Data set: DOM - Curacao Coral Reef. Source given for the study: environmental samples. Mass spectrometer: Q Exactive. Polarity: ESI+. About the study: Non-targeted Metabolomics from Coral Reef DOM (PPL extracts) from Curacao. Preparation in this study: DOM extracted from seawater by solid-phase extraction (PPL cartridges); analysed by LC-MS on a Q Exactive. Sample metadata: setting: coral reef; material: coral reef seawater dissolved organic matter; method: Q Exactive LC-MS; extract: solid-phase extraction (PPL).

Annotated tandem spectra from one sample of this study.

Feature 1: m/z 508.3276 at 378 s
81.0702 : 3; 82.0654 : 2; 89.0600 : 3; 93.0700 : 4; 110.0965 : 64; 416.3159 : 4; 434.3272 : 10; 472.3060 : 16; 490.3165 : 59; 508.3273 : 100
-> Composition C28H46NO7+; not identified further. (p = 1.00).
Assigned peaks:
  m/z 508.3273 C28H46NO7+ precursor
  m/z 490.3165 C28H44NO6+ loss of H2O
  m/z 472.3060 C28H42NO5+ loss of 2 H2O
  m/z 434.3272 C26H44NO4+ loss of C2H2O3
  m/z 416.3159 C26H42NO3+ loss of C2H4O4
  m/z 110.0965 C7H12N+
  m/z 93.0700 C7H9+

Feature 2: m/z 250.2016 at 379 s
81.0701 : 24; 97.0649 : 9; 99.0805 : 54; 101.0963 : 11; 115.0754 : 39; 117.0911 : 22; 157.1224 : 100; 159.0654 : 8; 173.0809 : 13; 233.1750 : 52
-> Likely formula C12H24O4 ([M+NH4]+, ion C12H28NO4+). (p = 0.97).
Assigned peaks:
  m/z 233.1750 C12H25O4+ loss of NH3
  m/z 157.1224 C9H17O2+ loss of C3H11NO2
  m/z 117.0911 C6H13O2+
  m/z 115.0754 C6H11O2+
  m/z 101.0963 C6H13O+
  m/z 99.0805 C6H11O+
  m/z 97.0649 C6H9O+
  m/z 81.0701 C6H9+

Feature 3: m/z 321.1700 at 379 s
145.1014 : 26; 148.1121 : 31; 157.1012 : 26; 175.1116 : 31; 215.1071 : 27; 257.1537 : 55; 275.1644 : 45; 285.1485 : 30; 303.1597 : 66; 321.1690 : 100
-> Likely formula C18H24O5 ([M+H]+, ion C18H25O5+). (p = 0.89).
Assigned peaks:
  m/z 321.1690 C18H25O5+ precursor
  m/z 303.1597 C18H23O4+ loss of H2O
  m/z 285.1485 C18H21O3+ loss of 2 H2O
  m/z 275.1644 C17H23O3+ loss of CH2O2
  m/z 257.1537 C17H21O2+ loss of CH2O2 + H2O
  m/z 215.1071 C14H15O2+
  m/z 175.1116 C12H15O+
  m/z 157.1012 C12H13+
  m/z 145.1014 C11H13+

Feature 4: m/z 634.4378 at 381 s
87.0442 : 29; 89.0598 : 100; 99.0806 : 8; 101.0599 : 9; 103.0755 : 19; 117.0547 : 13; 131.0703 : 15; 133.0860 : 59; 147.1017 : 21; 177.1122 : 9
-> Likely formula C29H60O13 ([M+NH4]+, ion C29H64NO13+). Likely class: Organooxygen compounds. (p = 0.94).
Assigned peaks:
  m/z 177.1122 C8H17O4+
  m/z 147.1017 C7H15O3+
  m/z 133.0860 C6H13O3+
  m/z 131.0703 C6H11O3+
  m/z 117.0547 C5H9O3+
  m/z 103.0755 C5H11O2+
  m/z 101.0599 C5H9O2+
  m/z 99.0806 C6H11O+
  m/z 89.0598 C4H9O2+
  m/z 87.0442 C4H7O2+

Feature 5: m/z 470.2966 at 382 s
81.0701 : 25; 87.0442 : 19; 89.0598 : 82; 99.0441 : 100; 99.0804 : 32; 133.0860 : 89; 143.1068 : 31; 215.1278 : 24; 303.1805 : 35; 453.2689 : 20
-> Likely formula C21H40O10 ([M+NH4]+, ion C21H44NO10+). (p = 0.91).
Assigned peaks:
  m/z 453.2689 C21H41O10+ loss of NH3
  m/z 215.1278 C11H19O4+
  m/z 143.1068 C8H15O2+
  m/z 133.0860 C6H13O3+
  m/z 99.0804 C6H11O+
  m/z 99.0441 C5H7O2+
  m/z 89.0598 C4H9O2+
  m/z 87.0442 C4H7O2+
  m/z 81.0701 C6H9+

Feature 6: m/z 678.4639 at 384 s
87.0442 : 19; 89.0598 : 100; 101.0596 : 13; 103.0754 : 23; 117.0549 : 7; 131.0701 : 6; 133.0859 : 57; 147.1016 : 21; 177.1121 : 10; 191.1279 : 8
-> Likely formula C31H64O14 ([M+NH4]+, ion C31H68NO14+). Likely class: Organooxygen compounds. (p = 0.92).
Assigned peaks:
  m/z 191.1279 C9H19O4+
  m/z 177.1121 C8H17O4+
  m/z 147.1016 C7H15O3+
  m/z 133.0859 C6H13O3+
  m/z 131.0701 C6H11O3+
  m/z 117.0549 C5H9O3+
  m/z 103.0754 C5H11O2+
  m/z 101.0596 C5H9O2+
  m/z 89.0598 C4H9O2+
  m/z 87.0442 C4H7O2+

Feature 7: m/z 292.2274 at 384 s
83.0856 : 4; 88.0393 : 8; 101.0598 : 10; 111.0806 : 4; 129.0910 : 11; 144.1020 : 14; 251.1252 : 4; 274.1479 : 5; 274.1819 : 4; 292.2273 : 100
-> Composition C18H30NO2+; not identified further. (p = 0.99).
Assigned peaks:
  m/z 292.2273 C18H30NO2+ precursor
  m/z 144.1020 C7H14NO2+
  m/z 129.0910 C7H13O2+
  m/z 111.0806 C7H11O+
  m/z 101.0598 C5H9O2+
  m/z 88.0393 C3H6NO2+
  m/z 83.0856 C6H11+

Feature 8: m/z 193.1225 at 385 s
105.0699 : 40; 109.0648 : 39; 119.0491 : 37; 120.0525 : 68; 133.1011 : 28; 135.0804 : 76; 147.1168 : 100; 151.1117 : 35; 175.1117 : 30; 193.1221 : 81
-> Composition C12H17O2+; not identified further. May be an in-source fragment. (p = 1.00).
Assigned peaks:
  m/z 193.1221 C12H17O2+ precursor
  m/z 175.1117 C12H15O+ loss of H2O
  m/z 151.1117 C10H15O+ loss of C2H2O
  m/z 147.1168 C11H15+ loss of CH2O2
  m/z 135.0804 C9H11O+ loss of C3H6O
  m/z 133.1011 C10H13+ loss of C2H4O2
  m/z 119.0491 C8H7O+ loss of C4H10O
  m/z 109.0648 C7H9O+ loss of C5H8O
  m/z 105.0699 C8H9+ loss of C4H8O2
